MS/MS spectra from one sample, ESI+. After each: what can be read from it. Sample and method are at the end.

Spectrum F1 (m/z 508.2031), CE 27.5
120.0811=100;166.0865=55 (C9H12NO2+);103.0547=6 (C8H7+)
Annotation: Formula only (level 4): ion C21H34NO13+; adduct uncertain.

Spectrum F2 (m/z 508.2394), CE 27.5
207.1381=100 (C13H19O2+);225.1485=49 (C13H21O3+);81.0342=39 (C5H5O+);105.0704=32 (C8H9+);131.0857=31 (C10H11+);95.0497=30 (C6H7O+);121.1015=28 (C9H13+);147.1169=26 (C11H15+);85.0290=25 (C4H5O2+);107.0860=25 (C8H11+);119.0858=23 (C9H11+);243.1595=22 (C13H23O4+);149.0961=22 (C10H13O+);165.1276=21 (C11H17O+);189.1275=19 (C13H17O+);95.0861=18 (C7H11+);93.0705=17 (C7H9+);127.0392=15 (C6H7O3+);91.0548=15 (C7H7+);151.0754=12 (C9H11O2+);69.0344=12 (C4H5O+);81.0706=12 (C6H9+);161.1325=12 (C12H17+);133.1013=11 (C10H13+);97.0289=10 (C5H5O2+);79.0549=10 (C6H7+);53.0396=10 (C4H5+);159.1171=9 (C12H15+);87.0082=9 (C3H3O3+);177.1271=9 (C12H17O+);169.0865=9 (C9H13O3+);105.0188=9 (C3H5O4+);163.1119=8 (C11H15O+);109.0654=8 (C7H9O+);69.0707=7 (C5H9+);109.0289=7 (C6H5O2+)
Annotation: Likely formula C22H34O12 ([M+NH4]+, ion C22H38NO12+). Estimated probability 0.98.

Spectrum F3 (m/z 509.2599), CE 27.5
253.1437=100 (C14H21O4+);235.1329=83 (C14H19O3+);217.1224=53 (C14H17O2+);121.0650=45 (C8H9O+);93.0705=36 (C7H9+);81.0706=36 (C6H9+);147.1171=29 (C11H15+);105.0704=28 (C8H9+);211.1329=27 (C12H19O3+);97.0652=27 (C6H9O+);193.1226=27 (C12H17O2+);175.1121=27 (C12H15O+);95.0862=27 (C7H11+);127.0393=25 (C6H7O3+);109.0289=23 (C6H5O2+);125.0599=23 (C7H9O2+);109.0653=23 (C7H9O+);107.0861=21 (C8H11+);99.0445=21 (C5H7O2+);83.0498=20 (C5H7O+);81.0342=20 (C5H5O+);189.1274=19 (C13H17O+);119.0856=18 (C9H11+);139.0755=18 (C8H11O2+);143.0705=18 (C7H11O3+);397.1859=18 (C20H29O8+);271.1541=18 (C14H23O5+);199.1119=17 (C14H15O+);95.0497=17 (C6H7O+);85.0291=16 (C4H5O2+);169.1222=15 (C10H17O2+);133.1015=15 (C10H13+);229.1440=14 (C12H21O4+);69.0344=14 (C4H5O+);79.0548=14 (C6H7+);157.1010=14 (C12H13+)
Annotation: Likely formula C23H40O12 ([M+H]+, ion C23H41O12+). Estimated probability 0.82.

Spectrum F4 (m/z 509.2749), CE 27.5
85.0291=100 (C4H5O2+);127.0393=90 (C6H7O3+);81.0342=65 (C5H5O+);109.0289=56 (C6H5O2+);133.1014=46 (C10H13+);69.0343=44 (C4H5O+);107.0859=43 (C8H11+);93.0706=41 (C7H9+);97.0290=40 (C5H5O2+);145.1014=40 (C11H13+);135.1170=39 (C10H15+);119.0860=39 (C9H11+);95.0861=37 (C7H11+);67.0552=36 (C5H7+);105.0703=36 (C8H9+);81.0706=35 (C6H9+);87.0085=35 (C3H3O3+);159.0291=34 (C6H7O5+);243.2108=33 (C18H27+);79.0551=31 (C6H7+);509.2803=30 (precursor);109.1016=30 (C8H13+);173.1322=29 (C13H17+);145.0499=28 (C6H9O4+);159.1171=27 (C12H15+);91.0549=27 (C7H7+);121.1017=26 (C9H13+);105.0188=25 (C3H5O4+);175.1487=24 (C13H19+);187.1487=23 (C14H19+);69.0707=21 (C5H9+);55.0552=21 (C4H7+);131.0858=20 (C10H11+);147.1172=20 (C11H15+);55.0187=20 (C3H3O+);261.2207=19
Annotation: Best ion formula, uncertain: C27H41O9+. Estimated probability 0.63.

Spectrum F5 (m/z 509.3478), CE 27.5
165.0912=100 (C10H13O2+);137.0962=12 (C9H13O+);205.1224=7 (C13H17O2+);81.0706=6 (C6H9+);109.1018=6 (C8H13+);67.0551=5 (C5H7+);95.0862=4 (C7H11+)
Annotation: Composition C29H49O7+; not identified further. Class: Prenol lipids. Estimated probability 0.97.

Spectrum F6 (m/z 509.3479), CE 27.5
165.0912=100 (C10H13O2+);137.0962=11 (C9H13O+);205.1225=7 (C13H17O2+);81.0706=7 (C6H9+);109.1016=7 (C8H13+);95.0862=6 (C7H11+);67.0551=5 (C5H7+);119.0859=4 (C9H11+)
Annotation: Composition C29H49O7+; not identified further. Class: Prenol lipids. Estimated probability 0.97.

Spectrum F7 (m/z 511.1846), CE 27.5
81.0342=100 (C5H5O+);193.1226=87 (C12H17O2+);267.1595=47 (C15H23O4+);95.0497=27 (C6H7O+);83.0862=22 (C6H11+);285.1702=21 (C15H25O5+);91.0549=17 (C7H7+);79.0551=13 (C6H7+);67.0551=11 (C5H7+);105.0704=11 (C8H9+);175.1122=11 (C12H15O+);211.1333=10 (C12H19O3+);111.0810=10 (C7H11O+);119.0860=9 (C9H11+);157.1015=9 (C12H13+);81.0707=9 (C6H9+);309.1703=9 (C17H25O5+);129.0703=8 (C10H9+);93.0705=8 (C7H9+);107.0498=7 (C7H7O+);55.0551=6 (C4H7+);133.1016=6 (C10H13+);131.0857=6 (C10H11+);147.1167=6 (C11H15+);53.0395=6 (C4H5+);121.1014=5 (C9H13+);83.0498=5 (C5H7O+);85.0291=5 (C4H5O2+);95.0863=5 (C7H11+);235.1332=5 (C14H19O3+);147.0807=4 (C10H11O+);55.0187=4 (C3H3O+);301.1445=4 (C18H21O4+);57.0344=4 (C3H5O+);107.0862=4 (C8H11+);149.0964=4 (C10H13O+)
Annotation: Formula only (level 4): ion C21H35O12S+; adduct uncertain.

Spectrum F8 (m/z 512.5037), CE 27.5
512.5038=100 (precursor);283.2631=43 (C18H35O2+);256.2635=41 (C16H34NO+);88.0763=17 (C4H10NO+);57.0708=13 (C4H9+);70.0659=11 (C4H8N+);102.0918=11 (C5H12NO+);71.0863=6 (C5H11+);228.2320=4 (C14H30NO+);311.2947=4 (C20H39O2+);274.2742=4 (C16H36NO2+);85.1018=4 (C6H13+);81.0705=2 (C6H9+);95.0862=2 (C7H11+);69.0707=2 (C5H9+)
Annotation: Composition C32H66NO3+; not identified further. Estimated probability 0.99.

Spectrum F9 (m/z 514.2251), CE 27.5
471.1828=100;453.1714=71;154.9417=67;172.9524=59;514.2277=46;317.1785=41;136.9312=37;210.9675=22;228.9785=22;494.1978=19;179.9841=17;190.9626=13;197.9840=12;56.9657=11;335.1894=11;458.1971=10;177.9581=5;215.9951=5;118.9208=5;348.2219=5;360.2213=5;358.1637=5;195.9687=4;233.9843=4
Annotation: Unknown.

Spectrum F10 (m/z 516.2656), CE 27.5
229.1436=100 (C12H21O4+);109.1016=62 (C8H13+);67.0551=60 (C5H7+);173.1174=40 (C9H17O3+);55.0551=28 (C4H7+);125.0963=21 (C8H13O+);81.0705=17 (C6H9+);86.0970=16;97.1016=16 (C7H13+);85.0291=14 (C4H5O2+);155.1069=13 (C9H15O2+);79.0549=12 (C6H7+);83.0862=12 (C6H11+);283.1538=11 (C15H23O5+);209.1173=11 (C12H17O3+);72.0815=10;107.0860=9 (C8H11+);319.1749=9 (C15H27O7+);57.0343=9 (C3H5O+);301.1643=8;93.0702=7 (C7H9+);119.0859=7 (C9H11+);95.0862=7 (C7H11+);463.2183=7 (C21H35O11+ (2 H2O + NH3 lost));69.0706=6 (C5H9+);87.0448=6 (C4H7O2+);97.0289=6 (C5H5O2+);163.1117=6 (C11H15O+);83.0499=6 (C5H7O+);227.1281=5 (C12H19O4+);143.1069=5 (C8H15O2+);81.0343=5 (C5H5O+);70.0661=5;91.0548=5 (C7H7+);121.1015=4 (C9H13+);184.0736=4
Annotation: Likely formula C21H38O13 ([M+NH4]+, ion C21H42NO13+). Estimated probability 0.92.

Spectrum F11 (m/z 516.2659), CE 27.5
229.1436=100 (C12H21O4+);109.1016=83 (C8H13+);67.0551=81 (C5H7+);55.0551=50 (C4H7+);173.1175=50 (C9H17O3+);125.0964=43 (C8H13O+);97.1018=35 (C7H13+);319.1752=33 (C15H27O7+);85.0291=30 (C4H5O2+);81.0706=29 (C6H9+);79.0549=21 (C6H7+);301.1645=19;83.0862=17 (C6H11+);95.0862=16 (C7H11+);155.1070=15 (C9H15O2+);86.0972=14;87.0448=13 (C4H7O2+);107.0859=12 (C8H11+);57.0345=12 (C3H5O+);69.0707=11 (C5H9+);83.0499=10 (C5H7O+);93.0703=10 (C7H9+);143.1069=10 (C8H15O2+);97.0290=9 (C5H5O2+);72.0815=9;227.1289=9 (C12H19O4+);283.1543=9 (C15H23O5+);69.0345=9 (C4H5O+);209.1174=8 (C12H17O3+);91.0551=8 (C7H7+);163.1119=8 (C11H15O+);98.9760=8;55.0188=7 (C3H3O+);463.2184=7 (C21H35O11+ (2 H2O + NH3 lost));81.0341=7 (C5H5O+);119.0860=7 (C9H11+)
Annotation: Likely formula C21H38O13 ([M+NH4]+, ion C21H42NO13+). Estimated probability 0.92.

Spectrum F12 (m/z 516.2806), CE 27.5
418.2072=100 (C19H32NO9+ (C6H10O lost));516.2808=43 (precursor);116.1074=42 (C6H14NO+);226.1438=40 (C12H20NO3+);86.0607=36 (C4H8NO+);111.0444=25 (C6H7O2+);98.0969=18 (C6H12N+);142.0864=15 (C7H12NO2+);83.0498=14 (C5H7O+);101.0601=13 (C5H9O2+);208.1334=10 (C12H18NO2+);55.0545=10 (C4H7+);143.1068=9 (C8H15O2+);214.1801=9 (C12H24NO2+);129.0548=9 (C6H9O3+);190.1226=8 (C12H16NO+);182.1541=8 (C11H20NO+);164.1071=7 (C10H14NO+);96.0813=7 (C6H10N+);498.2701=6 (C25H40NO9+ (H2O lost));155.0705=5 (C8H11O3+);400.1973=5 (C19H30NO8+)
Annotation: Best ion formula, uncertain: C25H42NO10+. Estimated probability 0.78.

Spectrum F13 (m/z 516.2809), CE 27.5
418.2072=100 (C19H32NO9+ (C6H10O lost));116.1074=43 (C6H14NO+);516.2808=41 (precursor);226.1440=33 (C12H20NO3+);86.0607=32 (C4H8NO+);111.0445=31 (C6H7O2+);83.0498=18 (C5H7O+);98.0970=17 (C6H12N+);101.0602=16 (C5H9O2+);400.1965=11 (C19H30NO8+);55.0545=11 (C4H7+);142.0864=11 (C7H12NO2+);214.1800=11 (C12H24NO2+);143.1067=10 (C8H15O2+);129.0549=9 (C6H9O3+);208.1332=8 (C12H18NO2+);498.2693=8 (C25H40NO9+ (H2O lost));164.1071=7 (C10H14NO+);96.0812=6 (C6H10N+);190.1226=6 (C12H16NO+);182.1539=5 (C11H20NO+);71.0855=5 (C5H11+);95.0497=5 (C6H7O+);285.0971=5 (C13H17O7+);155.0703=4 (C8H11O3+);244.1544=4 (C12H22NO4+)
Annotation: Best ion formula, uncertain: C25H42NO10+. Estimated probability 0.78.

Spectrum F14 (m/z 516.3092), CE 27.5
184.0735=100 (C5H15NO4P+);86.0971=28 (C5H12N+);125.0001=19 (C2H6O4P+);60.0817=6 (C3H10N+)
Annotation: Level 3: LPC 18:4 | C26H46NO7P | [M+H]+.

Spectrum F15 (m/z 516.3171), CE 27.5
67.0551=100 (C5H7+);109.1017=70 (C8H13+);55.0551=63 (C4H7+);173.1174=55 (C9H17O3+);125.0964=50 (C8H13O+);97.1017=43 (C7H13+);81.0706=30 (C6H9+);83.0862=28 (C6H11+);209.1174=28 (C12H17O3+);163.1120=25 (C11H15O+);79.0549=24 (C6H7+);85.0291=20 (C4H5O2+);227.1277=18 (C12H19O4+);107.0861=18 (C8H11+);155.1063=17 (C9H15O2+);91.0550=16 (C7H7+);81.0341=16 (C5H5O+);145.1010=15 (C11H13+);93.0705=15 (C7H9+);191.1068=15 (C12H15O2+);95.0863=13 (C7H11+);119.0860=12 (C9H11+);55.0187=12 (C3H3O+);69.0707=11 (C5H9+);87.0446=11 (C4H7O2+);83.0499=10 (C5H7O+);135.1170=10 (C10H15+);173.0965=10 (C12H13O+);181.1231=9 (C11H17O2+);143.1069=8 (C8H15O2+);107.0497=8 (C7H7O+);57.0344=8 (C3H5O+);95.0498=8 (C6H7O+);123.0805=7 (C8H11O+);153.1277=7 (C10H17O+);131.0855=7 (C10H11+)
Annotation: Likely formula C26H42O9 ([M+NH4]+, ion C26H46NO9+). Estimated probability 0.91.
Possible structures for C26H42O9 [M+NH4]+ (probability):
- Pseudomonic acid D, CC(=CC(=O)OCCCCC=CCCC(=O)O)CC1OCC(CC2OC2C(C)C(C)O)C(O)C1O: 0.24
- something else: 0.76

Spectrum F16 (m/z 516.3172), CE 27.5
67.0551=100 (C5H7+);109.1016=87 (C8H13+);173.1176=72 (C9H17O3+);55.0551=62 (C4H7+);125.0963=55 (C8H13O+);209.1175=48 (C12H17O3+);97.1017=47 (C7H13+);81.0706=38 (C6H9+);163.1119=38 (C11H15O+);83.0863=29 (C6H11+);93.0706=28 (C7H9+);79.0550=26 (C6H7+);81.0342=26 (C5H5O+);85.0292=24 (C4H5O2+);107.0859=23 (C8H11+);227.1276=22 (C12H19O4+);91.0549=20 (C7H7+);191.1069=18 (C12H15O2+);95.0862=17 (C7H11+);155.1069=16 (C9H15O2+);145.1011=16 (C11H13+);119.0858=15 (C9H11+);83.0499=15 (C5H7O+);69.0707=14 (C5H9+);173.0966=13 (C12H13O+);135.1172=13 (C10H15+);95.0498=12 (C6H7O+);87.0447=11 (C4H7O2+);153.1277=10 (C10H17O+);181.1220=10 (C11H17O2+);55.0186=10 (C3H3O+);107.0496=10 (C7H7O+);121.1013=10 (C9H13+);131.0859=9 (C10H11+);123.0808=8 (C8H11O+);137.0963=8 (C9H13O+)
Annotation: Likely formula C26H42O9 ([M+NH4]+, ion C26H46NO9+). Estimated probability 0.91.
Possible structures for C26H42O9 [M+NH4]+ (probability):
- Pseudomonic acid D, CC(=CC(=O)OCCCCC=CCCC(=O)O)CC1OCC(CC2OC2C(C)C(C)O)C(O)C1O: 0.24
- something else: 0.76

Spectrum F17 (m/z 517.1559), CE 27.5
163.0391=100 (C9H7O3+);135.0443=14 (C8H7O2+);145.0286=11 (C9H5O2+);117.0339=6 (C8H5O+);89.0392=5 (C7H5+)
Annotation: Composition C22H29O14+; not identified further. Estimated probability 1.00.

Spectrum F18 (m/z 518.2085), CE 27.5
176.0919=100 (C7H14NO4+);140.0707=38 (C7H10NO2+);158.0813=21 (C7H12NO3+);97.0290=15 (C5H5O2+);200.0771=11 (C5H14NO7+);141.0548=10 (C7H9O3+);95.0498=8 (C6H7O+);67.0550=5 (C5H7+);174.8962=5;123.0442=4 (C7H7O2+)
Annotation: Composition C19H36NO15+; not identified further. Class: Organooxygen compounds. Estimated probability 0.95.

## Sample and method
Study organism: Calystegia hederacea
Instrument: Q Exactive
Data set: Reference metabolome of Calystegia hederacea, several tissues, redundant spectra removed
